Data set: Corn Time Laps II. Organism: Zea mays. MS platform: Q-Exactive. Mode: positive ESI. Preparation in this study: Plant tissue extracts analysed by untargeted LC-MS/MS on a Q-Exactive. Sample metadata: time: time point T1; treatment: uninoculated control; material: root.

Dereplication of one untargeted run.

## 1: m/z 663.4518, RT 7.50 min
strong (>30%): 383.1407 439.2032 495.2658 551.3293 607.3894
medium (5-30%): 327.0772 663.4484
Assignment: C42H63O4P, seen as [M+H]+. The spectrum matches Tris(2,4-di-tert-butylphenyl)phosphate, CC(C)(C)c1ccc(OP(=O)(Oc2ccc(C(C)(C)C)cc2C(C)(C)C)Oc2ccc(C(C)(C)C)cc2C(C)(C)C)c(C(C)(C)C)c1 (MSI level 2).
Fragment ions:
- 383.1407 C22H24O4P+
- 439.2032 C26H32O4P+
- 495.2658 C30H40O4P+
- 551.3293 C34H48O4P+
- 607.3894 C38H56O4P+ loss of C4H8
- 663.4484 precursor

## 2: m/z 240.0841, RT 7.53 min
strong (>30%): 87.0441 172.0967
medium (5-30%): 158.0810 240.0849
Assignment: The ion is C9H15NNaO5+. Another ion of the same compound would help confirm this. Estimated probability 0.96.
Fragment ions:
- 87.0441 C4H7O2+
- 158.0810 C7H12NO3+ loss of C2H3NaO2
- 172.0967 C8H14NO3+ loss of CHNaO2
- 240.0849 precursor

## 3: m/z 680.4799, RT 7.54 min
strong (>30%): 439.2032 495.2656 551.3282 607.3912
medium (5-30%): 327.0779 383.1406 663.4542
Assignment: [M+NH4]+ of C42H63O4P: Tris(2,4-di-tert-butylphenyl)phosphate, CC(C)(C)c1ccc(OP(=O)(Oc2ccc(C(C)(C)C)cc2C(C)(C)C)Oc2ccc(C(C)(C)C)cc2C(C)(C)C)c(C(C)(C)C)c1, or an isomer much like it. Class: Organic phosphoric acids and derivatives. Estimated probability 0.92.
Fragment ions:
- 327.0779 C18H16O4P+
- 383.1406 C22H24O4P+
- 439.2032 C26H32O4P+
- 495.2656 C30H40O4P+
- 551.3282 C34H48O4P+
- 607.3912 C38H56O4P+ loss of C4H11N
- 663.4542 C42H64O4P+ loss of NH3
Candidates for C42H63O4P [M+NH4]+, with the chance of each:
- Tris(2,4-di-tert-butylphenyl)phosphate, CC(C)(C)c1ccc(OP(=O)(Oc2ccc(C(C)(C)C)cc2C(C)(C)C)Oc2ccc(C(C)(C)C)cc2C(C)(C)C)c(C(C)(C)C)c1 42%
- none of these 58%

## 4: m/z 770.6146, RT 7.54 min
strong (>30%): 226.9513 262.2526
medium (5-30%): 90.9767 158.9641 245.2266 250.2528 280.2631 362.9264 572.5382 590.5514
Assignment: [M+H]+ of HexCer 38:2;O3, C44H83NO9. Estimated probability 0.96.
Fragment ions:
- 245.2266 C18H29+
- 250.2528 C17H32N+
- 262.2526 C18H32N+
- 280.2631 C18H34NO+
- 572.5382 C38H70NO2+
- 590.5514 C38H72NO3+

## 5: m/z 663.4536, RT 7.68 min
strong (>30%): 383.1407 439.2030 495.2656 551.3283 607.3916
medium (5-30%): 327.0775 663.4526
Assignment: [M+H]+ of Tris(2,4-di-tert-butylphenyl)phosphate (C42H63O4P); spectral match. CC(C)(C)c1ccc(OP(=O)(Oc2ccc(C(C)(C)C)cc2C(C)(C)C)Oc2ccc(C(C)(C)C)cc2C(C)(C)C)c(C(C)(C)C)c1 Regioisomers cannot be ruled out by MS2. (Organic acids and derivatives / Organic phosphoric acids and derivatives).
Fragment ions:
- 383.1407 C22H24O4P+
- 439.2030 C26H32O4P+
- 495.2656 C30H40O4P+
- 551.3283 C34H48O4P+
- 607.3916 C38H56O4P+ loss of C4H8
- 663.4526 precursor

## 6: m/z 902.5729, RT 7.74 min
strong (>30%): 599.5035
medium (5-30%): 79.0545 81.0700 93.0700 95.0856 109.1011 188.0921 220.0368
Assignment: Likely formula C47H84NO13P ([M+H]+, ion C47H85NO13P+). Class: Glycerophospholipids. Estimated probability 0.98.
Fragment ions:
- 79.0545 C6H7+
- 81.0700 C6H9+
- 93.0700 C7H9+
- 95.0856 C7H11+
- 109.1011 C8H13+
- 188.0921 C8H14NO4+
- 220.0368 C7H11NO5P+
- 599.5035 C39H67O4+
Candidates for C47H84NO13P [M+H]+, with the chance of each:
- CCCCCC=CCC=CCCCCCCCC(=O)OCC(COP(=O)(O)OCCNCC1(O)OCC(O)C(O)C1O)OC(=O)CCCCCCCC=CCC=CCCCCC (in silico) 16%
- none of these 84%

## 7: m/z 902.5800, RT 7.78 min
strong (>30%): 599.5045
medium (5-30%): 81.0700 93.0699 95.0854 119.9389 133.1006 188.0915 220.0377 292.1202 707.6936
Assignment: Likely formula C47H84NO13P ([M+H]+, ion C47H85NO13P+). Class: Glycerophospholipids. Estimated probability 0.90.
Fragment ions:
- 81.0700 C6H9+
- 93.0699 C7H9+
- 95.0854 C7H11+
- 133.1006 C10H13+
- 188.0915 C8H14NO4+
- 220.0377 C7H11NO5P+
- 599.5045 C39H67O4+
Candidates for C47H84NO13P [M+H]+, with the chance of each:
- CCCCCC=CCC=CCC=CCC=CCCCC(=O)OC(COC(=O)CCCCCCCCCCCCCCC)COP(=O)(O)OCCNCC1(O)OCC(O)C(O)C1O 10%
- CCCCCC=CCC=CCCCCCCCC(=O)OCC(COP(=O)(O)OCCNCC1(O)OCC(O)C(O)C1O)OC(=O)CCCCCCCC=CCC=CCCCCC (in silico) 5%
- none of these 85%

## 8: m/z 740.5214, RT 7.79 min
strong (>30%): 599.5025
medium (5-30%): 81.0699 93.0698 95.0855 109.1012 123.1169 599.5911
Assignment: Fragments are those of a phosphatidylethanolamine. Mass fits PE 36:4, C41H74NO8P, as [M+H]+.
Fragment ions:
- 81.0699 C6H9+
- 93.0698 C7H9+
- 95.0855 C7H11+
- 109.1012 C8H13+
- 123.1169 C9H15+
- 599.5025 C39H67O4+

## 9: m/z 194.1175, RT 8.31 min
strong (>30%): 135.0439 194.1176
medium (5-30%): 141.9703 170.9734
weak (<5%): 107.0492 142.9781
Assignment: The ion is C11H16NO2+. Estimated probability 0.99.
Fragment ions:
- 107.0492 C7H7O+ loss of C4H9NO
- 135.0439 C8H7O2+ loss of C3H9N
- 194.1176 precursor
